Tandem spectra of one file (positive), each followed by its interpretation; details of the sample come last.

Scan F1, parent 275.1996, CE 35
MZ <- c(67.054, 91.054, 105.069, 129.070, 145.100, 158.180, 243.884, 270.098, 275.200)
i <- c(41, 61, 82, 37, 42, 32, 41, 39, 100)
assignment <- c("C5H7+", "C7H7+", "C8H9+", "C10H9+", "C11H13+", NA, NA, NA, "precursor")
ID: Composition C18H27O2+; not identified further. Confidence 0.99. RT = 115 s

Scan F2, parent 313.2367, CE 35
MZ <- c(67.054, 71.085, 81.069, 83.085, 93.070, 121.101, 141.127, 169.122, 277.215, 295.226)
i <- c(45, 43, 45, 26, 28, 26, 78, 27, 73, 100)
assignment <- c("C5H7+", "C5H11+", "C6H9+", "C6H11+", "C7H9+", "C9H13+", "C9H17O+", "C10H17O2+", "C18H29O2+ (2 H2O lost)", "C18H31O3+ (H2O lost)")
ID: C18H33O4+; most likely C18H32O4 as [M+H]+. No structure assigned. Confidence 0.80. RT = 115 s.
Candidates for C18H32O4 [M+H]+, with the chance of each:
  CCCCCC(=O)CCCC(=O)CCCCCCCC(=O)O (in silico) 14%
  something else 86%

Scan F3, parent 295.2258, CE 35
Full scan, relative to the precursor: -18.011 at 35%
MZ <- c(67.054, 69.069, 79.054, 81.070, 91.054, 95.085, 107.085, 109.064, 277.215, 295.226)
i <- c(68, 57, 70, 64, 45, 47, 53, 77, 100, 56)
assignment <- c("C5H7+", "C5H9+", "C6H7+", "C6H9+", "C7H7+", "C7H11+", "C8H11+", "C7H9O+", "C18H29O2+ (H2O lost)", "precursor")
ID: Composition C18H31O3+; not identified further. Confidence 1.00. RT = 116 s

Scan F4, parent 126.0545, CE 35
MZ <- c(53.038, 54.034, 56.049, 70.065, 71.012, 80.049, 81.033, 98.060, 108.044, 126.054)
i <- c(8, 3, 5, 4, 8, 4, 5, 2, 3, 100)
assignment <- c("C4H5+ (C2H3NO2 lost)", "C3H4N+ (C3H4O2 lost)", "C3H6N+ (C3H2O2 lost)", "C4H8N+ (C2O2 lost)", "C3H3O2+ (C3H5N lost)", "C5H6N+ (CH2O2 lost)", "C5H5O+ (CH3NO lost)", "C5H8NO+ (CO lost)", "C6H6NO+ (H2O lost)", "precursor")
ID: C6H8NO2+; most likely C6H7NO2 as [M+H]+. No structure assigned. Confidence 0.99. RT = 116 s.
Candidates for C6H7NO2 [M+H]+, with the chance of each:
  2-methyl-4H-1,4-oxazepin-5-one, CC1=CNC(=O)C=CO1 6%
  Cc1occc(=O)c1N (in silico) 4%
  Cc1c(N)occc1=O (in silico) 3%
  something else 87%

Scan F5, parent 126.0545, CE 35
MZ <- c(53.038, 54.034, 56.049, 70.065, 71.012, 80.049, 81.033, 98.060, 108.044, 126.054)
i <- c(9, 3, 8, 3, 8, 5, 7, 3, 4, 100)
assignment <- c("C4H5+ (C2H3NO2 lost)", "C3H4N+ (C3H4O2 lost)", "C3H6N+ (C3H2O2 lost)", "C4H8N+ (C2O2 lost)", "C3H3O2+ (C3H5N lost)", "C5H6N+ (CH2O2 lost)", "C5H5O+ (CH3NO lost)", "C5H8NO+ (CO lost)", "C6H6NO+ (H2O lost)", "precursor")
ID: C6H8NO2+; most likely C6H7NO2 as [M+H]+. No structure assigned. Confidence 0.99. RT = 119 s.
Candidates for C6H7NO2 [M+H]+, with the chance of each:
  2-methyl-4H-1,4-oxazepin-5-one, CC1=CNC(=O)C=CO1 6%
  Cc1occc(=O)c1N (in silico) 4%
  Cc1c(N)occc1=O (in silico) 3%
  something else 87%

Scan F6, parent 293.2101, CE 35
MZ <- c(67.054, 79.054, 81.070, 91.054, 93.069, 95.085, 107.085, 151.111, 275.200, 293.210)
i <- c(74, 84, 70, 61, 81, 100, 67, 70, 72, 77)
assignment <- c("C5H7+", "C6H7+", "C6H9+", "C7H7+", "C7H9+", "C7H11+", "C8H11+", "C10H15O+", "C18H27O2+ (H2O lost)", "precursor")
ID: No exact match. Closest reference: FA 18:4 ([M+H]+ 277.2162), shifted by +15.9949 (+O). That gives C18H28O3 ([M+H]+). The formula is firmer than the structure. RT = 119 s

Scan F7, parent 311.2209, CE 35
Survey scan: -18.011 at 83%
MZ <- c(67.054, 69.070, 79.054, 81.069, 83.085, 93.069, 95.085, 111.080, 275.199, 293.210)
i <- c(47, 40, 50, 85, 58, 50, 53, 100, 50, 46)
assignment <- c("C5H7+", "C5H9+", "C6H7+", "C6H9+", "C6H11+", "C7H9+", "C7H11+", "C7H11O+", "C18H27O2+ (2 H2O lost)", "C18H29O3+ (H2O lost)")
ID: Composition C18H31O4+; not identified further. Confidence 1.00. RT = 119 s

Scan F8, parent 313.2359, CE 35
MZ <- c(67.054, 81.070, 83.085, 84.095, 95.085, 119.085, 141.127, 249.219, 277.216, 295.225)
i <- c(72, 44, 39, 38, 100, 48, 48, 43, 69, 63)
assignment <- c("C5H7+", "C6H9+", "C6H11+", NA, "C7H11+", "C9H11+", "C9H17O+", NA, "C18H29O2+ (2 H2O lost)", "C18H31O3+ (H2O lost)")
ID: Composition C18H33O4+; not identified further. Likely class: Fatty Acyls. Confidence 0.98. RT = 121 s

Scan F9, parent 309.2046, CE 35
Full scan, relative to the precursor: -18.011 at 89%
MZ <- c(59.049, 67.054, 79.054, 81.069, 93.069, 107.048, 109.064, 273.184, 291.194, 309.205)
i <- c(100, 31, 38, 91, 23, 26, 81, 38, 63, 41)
assignment <- c("C3H7O+", "C5H7+", "C6H7+", "C6H9+", "C7H9+", "C7H7O+", "C7H9O+", "C18H25O2+ (2 H2O lost)", "C18H27O3+ (H2O lost)", "precursor")
ID: Composition C18H29O4+; not identified further. Confidence 1.00. RT = 122 s

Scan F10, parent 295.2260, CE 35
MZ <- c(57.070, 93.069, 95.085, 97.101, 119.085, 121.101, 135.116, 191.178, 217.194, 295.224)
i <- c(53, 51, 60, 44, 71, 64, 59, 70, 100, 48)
assignment <- c("C4H9+", "C7H9+", "C7H11+", "C7H13+", "C9H11+", "C9H13+", "C10H15+", "C14H23+", "C16H25+ (C2H6O3 lost)", "precursor")
ID: Composition C18H31O3+; not identified further. Confidence 0.99. RT = 125 s

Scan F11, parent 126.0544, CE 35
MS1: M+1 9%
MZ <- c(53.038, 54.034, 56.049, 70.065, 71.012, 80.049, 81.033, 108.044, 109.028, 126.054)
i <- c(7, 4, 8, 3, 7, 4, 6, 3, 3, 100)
assignment <- c("C4H5+ (C2H3NO2 lost)", "C3H4N+ (C3H4O2 lost)", "C3H6N+ (C3H2O2 lost)", "C4H8N+ (C2O2 lost)", "C3H3O2+ (C3H5N lost)", "C5H6N+ (CH2O2 lost)", "C5H5O+ (CH3NO lost)", "C6H6NO+ (H2O lost)", "C6H5O2+ (NH3 lost)", "precursor")
ID: C6H8NO2+; most likely C6H7NO2 as [M+H]+. No structure assigned. Confidence 0.99. RT = 126 s.
Candidates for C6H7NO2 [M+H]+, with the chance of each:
  2-methyl-4H-1,4-oxazepin-5-one, CC1=CNC(=O)C=CO1 6%
  Cc1occc(=O)c1N (in silico) 4%
  Cc1c(N)occc1=O (in silico) 3%
  something else 87%

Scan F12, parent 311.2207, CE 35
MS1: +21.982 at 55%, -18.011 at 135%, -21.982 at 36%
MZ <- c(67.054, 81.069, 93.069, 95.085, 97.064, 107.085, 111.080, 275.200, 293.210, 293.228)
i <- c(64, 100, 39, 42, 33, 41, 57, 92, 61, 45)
assignment <- c("C5H7+", "C6H9+", "C7H9+", "C7H11+", "C6H9O+", "C8H11+", "C7H11O+", "C18H27O2+ (2 H2O lost)", "C18H29O3+ (H2O lost)", NA)
ID: Composition C18H31O4+; not identified further. Confidence 1.00. RT = 126 s

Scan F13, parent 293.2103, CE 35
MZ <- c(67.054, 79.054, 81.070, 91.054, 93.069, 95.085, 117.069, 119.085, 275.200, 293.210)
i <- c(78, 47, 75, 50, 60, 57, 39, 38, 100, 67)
assignment <- c("C5H7+", "C6H7+", "C6H9+", "C7H7+", "C7H9+", "C7H11+", "C9H9+", "C9H11+", "C18H27O2+ (H2O lost)", "precursor")
ID: Composition C18H29O3+; not identified further. Likely class: Fatty Acyls. Confidence 1.00. RT = 128 s

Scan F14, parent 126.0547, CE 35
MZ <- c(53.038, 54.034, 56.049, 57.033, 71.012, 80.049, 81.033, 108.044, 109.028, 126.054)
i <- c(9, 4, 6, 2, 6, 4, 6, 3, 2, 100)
assignment <- c("C4H5+ (C2H3NO2 lost)", "C3H4N+ (C3H4O2 lost)", "C3H6N+ (C3H2O2 lost)", "C3H5O+ (C3H3NO lost)", "C3H3O2+ (C3H5N lost)", "C5H6N+ (CH2O2 lost)", "C5H5O+ (CH3NO lost)", "C6H6NO+ (H2O lost)", "C6H5O2+ (NH3 lost)", "precursor")
ID: C6H8NO2+; most likely C6H7NO2 as [M+H]+. No structure assigned. Confidence 0.99. RT = 129 s.
Candidates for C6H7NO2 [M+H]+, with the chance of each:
  2-methyl-4H-1,4-oxazepin-5-one, CC1=CNC(=O)C=CO1 6%
  Cc1occc(=O)c1N (in silico) 4%
  Cc1c(N)occc1=O (in silico) 3%
  something else 87%

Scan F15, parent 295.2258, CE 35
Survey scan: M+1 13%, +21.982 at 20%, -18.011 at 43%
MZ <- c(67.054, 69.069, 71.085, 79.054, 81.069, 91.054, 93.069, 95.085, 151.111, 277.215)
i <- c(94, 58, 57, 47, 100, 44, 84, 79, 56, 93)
assignment <- c("C5H7+", "C5H9+", "C5H11+", "C6H7+", "C6H9+", "C7H7+", "C7H9+", "C7H11+", "C10H15O+", "C18H29O2+ (H2O lost)")
ID: Composition C18H31O3+; not identified further. Likely class: Fatty Acyls. Confidence 1.00. RT = 131 s

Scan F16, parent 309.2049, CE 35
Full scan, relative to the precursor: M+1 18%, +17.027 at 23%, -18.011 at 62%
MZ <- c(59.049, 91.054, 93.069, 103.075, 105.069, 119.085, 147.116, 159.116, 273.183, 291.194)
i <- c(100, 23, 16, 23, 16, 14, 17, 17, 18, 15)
assignment <- c("C3H7O+", "C7H7+", "C7H9+", "C5H11O2+", "C8H9+", "C9H11+", "C11H15+", "C12H15+", "C18H25O2+ (2 H2O lost)", "C18H27O3+ (H2O lost)")
ID: Composition C18H29O4+; not identified further. Confidence 0.99. RT = 132 s

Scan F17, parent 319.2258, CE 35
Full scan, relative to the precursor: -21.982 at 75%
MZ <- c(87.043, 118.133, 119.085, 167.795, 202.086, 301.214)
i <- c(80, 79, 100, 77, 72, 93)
assignment <- c("C4H7O2+", NA, "C9H11+", NA, NA, "C20H29O2+ (H2O lost)")
ID: Composition C20H31O3+; not identified further. Confidence 0.93. RT = 132 s.
Candidates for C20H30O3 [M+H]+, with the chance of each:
  yucalexin P-17, C=CC1(C)C=C2CCC3C(C)(C)C(O)C(=O)CC3(C)C2CC1O 11%
  C=C1CC23CC(=O)C4C(CO)(CO)CCCC4(C)C2CCC1C3 7%
  Yucalexin A19, CC1(O)CC23C=CC1CC2C1(C)CC(=O)C(O)C(C)(C)C1CC3 4%
  something else 78%

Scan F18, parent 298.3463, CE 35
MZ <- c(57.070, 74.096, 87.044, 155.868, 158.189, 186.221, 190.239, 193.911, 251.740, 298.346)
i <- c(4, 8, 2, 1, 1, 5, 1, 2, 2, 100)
assignment <- c("C4H9+", "C4H12N+", NA, NA, "C10H24N+", "C12H28N+", NA, NA, NA, "precursor")
ID: Composition C20H44N+; not identified further. Likely class: Organonitrogen compounds. Confidence 0.99. RT = 132 s

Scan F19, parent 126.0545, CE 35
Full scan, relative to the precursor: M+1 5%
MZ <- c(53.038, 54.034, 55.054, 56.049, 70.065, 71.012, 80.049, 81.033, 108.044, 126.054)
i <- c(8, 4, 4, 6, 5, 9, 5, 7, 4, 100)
assignment <- c("C4H5+ (C2H3NO2 lost)", "C3H4N+ (C3H4O2 lost)", "C4H7+ (C2HNO2 lost)", "C3H6N+ (C3H2O2 lost)", "C4H8N+ (C2O2 lost)", "C3H3O2+ (C3H5N lost)", "C5H6N+ (CH2O2 lost)", "C5H5O+ (CH3NO lost)", "C6H6NO+ (H2O lost)", "precursor")
ID: C6H8NO2+; most likely C6H7NO2 as [M+H]+. No structure assigned. Confidence 0.99. RT = 133 s.
Candidates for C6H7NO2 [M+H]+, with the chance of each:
  2-methyl-4H-1,4-oxazepin-5-one, CC1=CNC(=O)C=CO1 6%
  Cc1occc(=O)c1N (in silico) 4%
  Cc1c(N)occc1=O (in silico) 3%
  something else 87%

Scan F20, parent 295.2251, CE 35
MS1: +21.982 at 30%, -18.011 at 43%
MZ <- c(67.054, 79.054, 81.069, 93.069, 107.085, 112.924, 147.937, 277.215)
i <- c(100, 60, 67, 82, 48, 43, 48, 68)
assignment <- c("C5H7+", "C6H7+", "C6H9+", "C7H9+", "C8H11+", NA, NA, "C18H29O2+ (H2O lost)")
ID: Tentative composition C18H31O3+. Confidence 0.68. RT = 136 s

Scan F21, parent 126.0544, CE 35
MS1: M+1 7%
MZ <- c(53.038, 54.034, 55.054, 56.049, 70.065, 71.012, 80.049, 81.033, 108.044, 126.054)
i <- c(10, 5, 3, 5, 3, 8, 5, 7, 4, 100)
assignment <- c("C4H5+ (C2H3NO2 lost)", "C3H4N+ (C3H4O2 lost)", "C4H7+ (C2HNO2 lost)", "C3H6N+ (C3H2O2 lost)", "C4H8N+ (C2O2 lost)", "C3H3O2+ (C3H5N lost)", "C5H6N+ (CH2O2 lost)", "C5H5O+ (CH3NO lost)", "C6H6NO+ (H2O lost)", "precursor")
ID: C6H8NO2+; most likely C6H7NO2 as [M+H]+. No structure assigned. Confidence 0.99. RT = 136 s.
Candidates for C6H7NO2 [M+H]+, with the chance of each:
  2-methyl-4H-1,4-oxazepin-5-one, CC1=CNC(=O)C=CO1 6%
  Cc1occc(=O)c1N (in silico) 4%
  Cc1c(N)occc1=O (in silico) 3%
  something else 87%

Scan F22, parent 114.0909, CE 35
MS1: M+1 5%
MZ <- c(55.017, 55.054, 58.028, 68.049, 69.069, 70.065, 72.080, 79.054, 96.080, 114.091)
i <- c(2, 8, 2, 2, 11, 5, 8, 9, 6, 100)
assignment <- c("C3H3O+ (C3H9N lost)", "C4H7+ (C2H5NO lost)", "C2H4NO+ (C4H8 lost)", "C4H6N+ (C2H6O lost)", "C5H9+ (CH3NO lost)", "C4H8N+ (C2H4O lost)", "C4H10N+ (C2H2O lost)", "C6H7+ (H2O + NH3 lost)", "C6H10N+ (H2O lost)", "precursor")
ID: Composition C6H12NO+; not identified further. Confidence 1.00. RT = 137 s

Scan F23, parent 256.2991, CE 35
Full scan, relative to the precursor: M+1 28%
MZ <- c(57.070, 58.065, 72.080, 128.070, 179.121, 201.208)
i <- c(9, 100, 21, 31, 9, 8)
assignment <- c("C4H9+", "C3H8N+", "C4H10N+", NA, NA, NA)
ID: Composition C17H38N+; not identified further. Likely class: Organonitrogen compounds. Confidence 1.00. RT = 138 s.
Candidates, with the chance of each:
  Trimethyltetradecylammonium, CCCCCCCCCCCCCC[N+](C)(C)C as [M]+ 25%
  N,N-dimethylpentadecan-1-amine, CCCCCCCCCCCCCCCN(C)C as [M+H]+ 3%
  something else 72%

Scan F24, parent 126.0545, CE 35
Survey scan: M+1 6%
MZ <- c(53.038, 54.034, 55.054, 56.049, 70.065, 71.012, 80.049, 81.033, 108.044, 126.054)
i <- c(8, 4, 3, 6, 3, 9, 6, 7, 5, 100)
assignment <- c("C4H5+ (C2H3NO2 lost)", "C3H4N+ (C3H4O2 lost)", "C4H7+ (C2HNO2 lost)", "C3H6N+ (C3H2O2 lost)", "C4H8N+ (C2O2 lost)", "C3H3O2+ (C3H5N lost)", "C5H6N+ (CH2O2 lost)", "C5H5O+ (CH3NO lost)", "C6H6NO+ (H2O lost)", "precursor")
ID: C6H8NO2+; most likely C6H7NO2 as [M+H]+. No structure assigned. Confidence 0.99. RT = 139 s.
Candidates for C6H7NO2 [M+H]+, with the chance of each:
  2-methyl-4H-1,4-oxazepin-5-one, CC1=CNC(=O)C=CO1 6%
  Cc1occc(=O)c1N (in silico) 4%
  Cc1c(N)occc1=O (in silico) 3%
  something else 87%

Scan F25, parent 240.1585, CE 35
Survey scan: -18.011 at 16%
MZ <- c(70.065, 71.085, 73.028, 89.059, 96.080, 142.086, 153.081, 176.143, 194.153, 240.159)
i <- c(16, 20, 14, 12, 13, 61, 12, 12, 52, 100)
assignment <- c("C4H8N+", "C5H11+", "C3H5O2+", NA, "C6H10N+", "C7H12NO2+ (C6H10O lost)", NA, "C12H18N+ (CH2O2 + H2O lost)", "C12H20NO+ (CH2O2 lost)", "precursor")
ID: Composition C13H22NO3+; not identified further. Likely class: Carboxylic acids and derivatives. Confidence 1.00. RT = 140 s

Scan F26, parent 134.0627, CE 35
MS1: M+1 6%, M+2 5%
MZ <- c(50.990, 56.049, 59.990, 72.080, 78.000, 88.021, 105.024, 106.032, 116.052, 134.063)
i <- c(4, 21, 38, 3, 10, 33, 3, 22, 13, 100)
assignment <- c("H3OS+ (C5H9N lost)", "C3H6N+ (C2H6OS lost)", "CH2NS+ (C4H10O lost)", "C4H10N+ (CH2OS lost)", "CH4NOS+ (C4H8 lost)", "C3H6NS+ (C2H6O lost)", NA, "C3H8NOS+ (C2H4 lost)", "C5H10NS+ (H2O lost)", "precursor")
ID: C5H12NOS+; most likely C5H11NOS as [M+H]+. No structure assigned. Confidence 0.98. RT = 140 s

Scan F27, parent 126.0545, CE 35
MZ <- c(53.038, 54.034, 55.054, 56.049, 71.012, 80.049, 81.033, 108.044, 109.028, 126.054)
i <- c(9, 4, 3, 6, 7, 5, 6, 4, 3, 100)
assignment <- c("C4H5+ (C2H3NO2 lost)", "C3H4N+ (C3H4O2 lost)", "C4H7+ (C2HNO2 lost)", "C3H6N+ (C3H2O2 lost)", "C3H3O2+ (C3H5N lost)", "C5H6N+ (CH2O2 lost)", "C5H5O+ (CH3NO lost)", "C6H6NO+ (H2O lost)", "C6H5O2+ (NH3 lost)", "precursor")
ID: C6H8NO2+; most likely C6H7NO2 as [M+H]+. No structure assigned. Confidence 0.99. RT = 142 s.
Candidates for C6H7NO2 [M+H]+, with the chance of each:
  2-methyl-4H-1,4-oxazepin-5-one, CC1=CNC(=O)C=CO1 6%
  Cc1occc(=O)c1N (in silico) 4%
  Cc1c(N)occc1=O (in silico) 3%
  something else 87%

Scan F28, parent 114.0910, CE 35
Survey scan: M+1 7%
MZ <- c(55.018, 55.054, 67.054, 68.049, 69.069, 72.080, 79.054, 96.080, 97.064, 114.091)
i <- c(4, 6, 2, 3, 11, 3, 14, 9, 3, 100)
assignment <- c("C3H3O+ (C3H9N lost)", "C4H7+ (C2H5NO lost)", "C5H7+ (CH5NO lost)", "C4H6N+ (C2H6O lost)", "C5H9+ (CH3NO lost)", "C4H10N+ (C2H2O lost)", "C6H7+ (H2O + NH3 lost)", "C6H10N+ (H2O lost)", "C6H9O+ (NH3 lost)", "precursor")
ID: Composition C6H12NO+; not identified further. Confidence 1.00. RT = 143 s

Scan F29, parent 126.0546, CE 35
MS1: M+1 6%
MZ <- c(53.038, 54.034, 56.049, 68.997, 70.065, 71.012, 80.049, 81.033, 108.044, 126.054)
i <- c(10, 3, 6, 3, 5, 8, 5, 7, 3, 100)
assignment <- c("C4H5+ (C2H3NO2 lost)", "C3H4N+ (C3H4O2 lost)", "C3H6N+ (C3H2O2 lost)", "C3HO2+ (C3H7N lost)", "C4H8N+ (C2O2 lost)", "C3H3O2+ (C3H5N lost)", "C5H6N+ (CH2O2 lost)", "C5H5O+ (CH3NO lost)", "C6H6NO+ (H2O lost)", "precursor")
ID: C6H8NO2+; most likely C6H7NO2 as [M+H]+. No structure assigned. Confidence 0.99. RT = 145 s.
Candidates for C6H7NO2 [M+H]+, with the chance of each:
  2-methyl-4H-1,4-oxazepin-5-one, CC1=CNC(=O)C=CO1 6%
  Cc1occc(=O)c1N (in silico) 4%
  Cc1c(N)occc1=O (in silico) 3%
  something else 87%

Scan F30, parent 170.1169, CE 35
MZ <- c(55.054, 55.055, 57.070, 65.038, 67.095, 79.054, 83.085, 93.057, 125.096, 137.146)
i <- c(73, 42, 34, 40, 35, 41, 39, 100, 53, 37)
assignment <- c("C4H7+", NA, "C4H9+", "C5H5+", NA, "C6H7+ (C3H9NO2 lost)", "C6H11+ (C3H5NO2 lost)", "C6H7N+•", "C8H13O+ (CH3NO lost)", NA)
ID: Composition C9H16NO2+; not identified further. Confidence 0.91. RT = 145 s

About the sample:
Organism: Homo sapiens
MS platform: Obitrap ID-X Tribrid
Study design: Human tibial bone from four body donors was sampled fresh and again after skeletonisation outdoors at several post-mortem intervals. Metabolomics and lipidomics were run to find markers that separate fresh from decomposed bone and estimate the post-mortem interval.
Sample metadata: method: HILIC, positive ESI, metabolomics; decomposition stage: Fresh; material: tibial bone; time: 2-10 days (fresh, pre-placement); clinical group: deceased body donor
Data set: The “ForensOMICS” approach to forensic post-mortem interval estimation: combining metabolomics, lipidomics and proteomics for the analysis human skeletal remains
